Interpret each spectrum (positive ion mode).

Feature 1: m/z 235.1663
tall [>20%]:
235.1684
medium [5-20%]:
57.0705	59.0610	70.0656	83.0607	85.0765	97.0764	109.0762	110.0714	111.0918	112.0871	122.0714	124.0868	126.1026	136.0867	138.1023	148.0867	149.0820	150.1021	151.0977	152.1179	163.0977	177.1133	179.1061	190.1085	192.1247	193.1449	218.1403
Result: Composition C11H19N6+; not identified further. Another ion of the same compound would help confirm this. Estimated probability 0.97. Elutes at 10.6 min.
Peak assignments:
- 235.1684: C11H19N6+ precursor
- 218.1403: C11H16N5+ loss of NH3
- 193.1449: C10H17N4+ loss of CH2N2
- 192.1247: C9H14N5+ loss of C2H5N
- 190.1085: C9H12N5+ loss of C2H7N
- 163.0977: C8H11N4+ loss of C3H8N2
- 152.1179: C8H14N3+ loss of C3H5N3
- 151.0977: C7H11N4+ loss of C4H8N2
- 150.1021: C8H12N3+ loss of C3H7N3
- 149.0820: C7H9N4+ loss of C4H10N2
- 148.0867: C8H10N3+ loss of C3H9N3
- 138.1023: C7H12N3+ loss of C4H7N3
- 136.0867: C7H10N3+ loss of C4H9N3
- 126.1026: C6H12N3+ loss of C5H7N3
- 124.0868: C6H10N3+ loss of C5H9N3
- 122.0714: C6H8N3+ loss of C5H11N3
- 112.0871: C5H10N3+ loss of C6H9N3
- 111.0918: C6H11N2+ loss of C5H8N4
- 110.0714: C5H8N3+ loss of C6H11N3
- 109.0762: C6H9N2+ loss of C5H10N4
- 97.0764: C5H9N2+ loss of C6H10N4
- 85.0765: C4H9N2+ loss of C7H10N4
- 83.0607: C4H7N2+ loss of C7H12N4
- 70.0656: C4H8N+ loss of C7H11N5
- 59.0610: C2H7N2+ loss of C9H12N4
- 57.0705: C4H9+ loss of C7H10N6

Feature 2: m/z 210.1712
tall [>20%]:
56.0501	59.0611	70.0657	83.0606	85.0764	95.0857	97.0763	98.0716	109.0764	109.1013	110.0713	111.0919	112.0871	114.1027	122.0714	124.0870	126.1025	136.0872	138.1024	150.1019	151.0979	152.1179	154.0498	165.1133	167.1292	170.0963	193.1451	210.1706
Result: Level 4: C10H19N5 | [M+H]+. Elutes at 9.6 min.
Peak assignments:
- 210.1706: C10H20N5+ precursor
- 193.1451: C10H17N4+ loss of NH3
- 167.1292: C8H15N4+ loss of C2H5N
- 165.1133: C8H13N4+ loss of C2H7N
- 152.1179: C8H14N3+ loss of C2H6N2
- 151.0979: C7H11N4+ loss of C3H9N
- 150.1019: C8H12N3+ loss of C2H8N2
- 138.1024: C7H12N3+ loss of C3H8N2
- 136.0872: C7H10N3+ loss of C3H10N2
- 126.1025: C6H12N3+ loss of C4H8N2
- 124.0870: C6H10N3+ loss of C4H10N2
- 122.0714: C6H8N3+ loss of C4H12N2
- 114.1027: C5H12N3+ loss of C5H8N2
- 112.0871: C5H10N3+ loss of C5H10N2
- 111.0919: C6H11N2+ loss of C4H9N3
- 110.0713: C5H8N3+ loss of C5H12N2
- 109.0764: C6H9N2+ loss of C4H11N3
- 98.0716: C4H8N3+ loss of C6H12N2
- 97.0763: C5H9N2+ loss of C5H11N3
- 95.0857: C7H11+ loss of C3H9N5
- 85.0764: C4H9N2+ loss of C6H11N3
- 83.0606: C4H7N2+ loss of C6H13N3
- 70.0657: C4H8N+ loss of C6H12N4
- 59.0611: C2H7N2+ loss of C8H13N3
- 56.0501: C3H6N+ loss of C7H14N4

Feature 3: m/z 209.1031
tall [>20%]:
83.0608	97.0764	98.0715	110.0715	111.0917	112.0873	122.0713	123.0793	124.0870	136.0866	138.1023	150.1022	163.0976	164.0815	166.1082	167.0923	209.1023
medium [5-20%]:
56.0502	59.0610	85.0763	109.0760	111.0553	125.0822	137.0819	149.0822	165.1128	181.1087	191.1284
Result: Ion formula probably C9H13N4O2+. Estimated probability 0.78. Elutes at 11.3 min.
Peak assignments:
- 209.1023: C9H13N4O2+ precursor
- 181.1087: C8H13N4O+ loss of CO
- 167.0923: C7H11N4O+ loss of C2H2O
- 165.1128: C8H13N4+ loss of CO2
- 164.0815: C8H10N3O+ loss of CH3NO
- 163.0976: C8H11N4+ loss of CH2O2
- 150.1022: C8H12N3+ loss of CHNO2
- 149.0822: C7H9N4+ loss of C2H4O2
- 138.1023: C7H12N3+ loss of C2HNO2
- 137.0819: C6H9N4+ loss of C3H4O2
- 136.0866: C7H10N3+ loss of C2H3NO2
- 125.0822: C5H9N4+ loss of C4H4O2
- 124.0870: C6H10N3+ loss of C3H3NO2
- 123.0793: C6H9N3+•
- 122.0713: C6H8N3+ loss of C3H5NO2
- 112.0873: C5H10N3+ loss of C4H3NO2
- 111.0917: C6H11N2+ loss of C3H2N2O2
- 111.0553: C5H7N2O+ loss of C4H6N2O
- 110.0715: C5H8N3+ loss of C4H5NO2
- 109.0760: C6H9N2+ loss of C3H4N2O2
- 98.0715: C4H8N3+ loss of C5H5NO2
- 97.0764: C5H9N2+ loss of C4H4N2O2
- 85.0763: C4H9N2+ loss of C5H4N2O2
- 83.0608: C4H7N2+ loss of C5H6N2O2
- 59.0610: C2H7N2+ loss of C7H6N2O2
- 56.0502: C3H6N+ loss of C6H7N3O2

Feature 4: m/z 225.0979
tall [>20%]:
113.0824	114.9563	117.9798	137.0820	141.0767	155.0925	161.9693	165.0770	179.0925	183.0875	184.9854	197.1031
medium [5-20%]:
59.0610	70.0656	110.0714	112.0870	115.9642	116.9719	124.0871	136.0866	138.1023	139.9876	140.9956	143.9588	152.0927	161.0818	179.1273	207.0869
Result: Ion C9H13N4O3+, likely [M+H]+ of C9H12N4O3; structure open. Estimated probability 0.71. Elutes at 10.9 min.
Peak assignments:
- 197.1031: C8H13N4O2+ loss of CO
- 183.0875: C7H11N4O2+ loss of C2H2O
- 179.0925: C8H11N4O+ loss of CH2O2
- 165.0770: C7H9N4O+ loss of C2H4O2
- 161.0818: C8H9N4+ loss of CH2O2 + H2O
- 155.0925: C6H11N4O+ loss of C3H2O2
- 141.0767: C5H9N4O+ loss of C4H4O2
- 138.1023: C7H12N3+ loss of C2HNO3
- 137.0820: C6H9N4+ loss of C3H4O3
- 136.0866: C7H10N3+ loss of C2H3NO3
- 124.0871: C6H10N3+ loss of C3H3NO3
- 113.0824: C4H9N4+ loss of C5H4O3
- 112.0870: C5H10N3+ loss of C4H3NO3
- 110.0714: C5H8N3+ loss of C4H5NO3
- 70.0656: C4H8N+ loss of C5H5N3O3
- 59.0610: C2H7N2+ loss of C7H6N2O3

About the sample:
Acquired on: Q Exactive
Run type: standard
Method: C18 positive ESI Q Exactive Plus
Study: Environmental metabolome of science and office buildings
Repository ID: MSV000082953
